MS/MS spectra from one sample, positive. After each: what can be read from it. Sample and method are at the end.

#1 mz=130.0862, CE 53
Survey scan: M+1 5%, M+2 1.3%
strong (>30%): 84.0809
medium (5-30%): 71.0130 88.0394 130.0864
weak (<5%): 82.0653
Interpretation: Likely formula C6H11NO2 ([M+H]+, ion C6H12NO2+). Likely class: Carboxylic acids and derivatives. Estimated probability 0.99. Elutes at 9.6 min.
Peak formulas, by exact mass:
  71.0130: C3H3O2+ (C3H9N lost)
  82.0653: C5H8N+ (CH4O2 lost)
  84.0809: C5H10N+ (CH2O2 lost)
  88.0394: C3H6NO2+ (C3H6 lost)
  130.0864: C6H12NO2+ (precursor)
Structure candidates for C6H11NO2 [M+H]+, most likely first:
  Pipecolic acid, O=C(O)C1CCCCN1 (34%)
  2-iminohexanoic acid, CCCCC(=N)C(=O)O (4%)
  something else (62%)

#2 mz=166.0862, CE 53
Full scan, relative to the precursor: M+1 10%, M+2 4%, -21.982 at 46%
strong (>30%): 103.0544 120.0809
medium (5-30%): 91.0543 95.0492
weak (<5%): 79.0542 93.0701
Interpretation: [M+H]+, C9H11NO2, NC(Cc1ccccc1)C(=O)O, Phenylalanine [level 2]. Elutes at 9.7 min.
Peak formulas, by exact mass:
  79.0542: C6H7+ from *c1ccccc1
  91.0543: C7H7+ benzyl/tropylium
  93.0701: C7H9+ from *Cc1ccccc1
  95.0492: C6H7O+ (C3H5NO lost)
  103.0544: C8H7+ (CH5NO2 lost)
  120.0809: C8H10N+ phenylalanine immonium

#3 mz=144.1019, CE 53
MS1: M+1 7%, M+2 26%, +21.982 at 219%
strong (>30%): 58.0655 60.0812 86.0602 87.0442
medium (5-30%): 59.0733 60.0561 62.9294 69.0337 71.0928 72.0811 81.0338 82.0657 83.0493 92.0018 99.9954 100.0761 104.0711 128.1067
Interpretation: Ion formula C7H14NO2+; adduct and structure open. Estimated probability 0.96. Elutes at 9.7 min.
Peak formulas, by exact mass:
  58.0655: C3H8N+ (C4H6O2 lost)
  60.0812: C3H10N+ (C4H4O2 lost)
  69.0337: C4H5O+ (C3H9NO lost)
  72.0811: C4H10N+ (C3H4O2 lost)
  81.0338: C5H5O+ (C2H9NO lost)
  82.0657: C5H8N+ (C2H6O2 lost)
  83.0493: C5H7O+ (C2H7NO lost)
  86.0602: C4H8NO+ (C3H6O lost)
  87.0442: C4H7O2+ (C3H7N lost)
  100.0761: C5H10NO+ (C2H4O lost)
  104.0711: C4H10NO2+ (C3H4 lost)

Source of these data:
Source: Mus musculus
Mass spectrometer: Thermo Q Exactive Orbitrap
Time: 4 h after injection
Material: duodenum intestinal content
Treatment: vehicle (saline)
Sample: sample source: Intestinal content; treatment group: Vehicle; chromatography: HILIC; Merck SeQuant ZIC-HILIC (150 x 2.1 mm, 5 µm)
Title: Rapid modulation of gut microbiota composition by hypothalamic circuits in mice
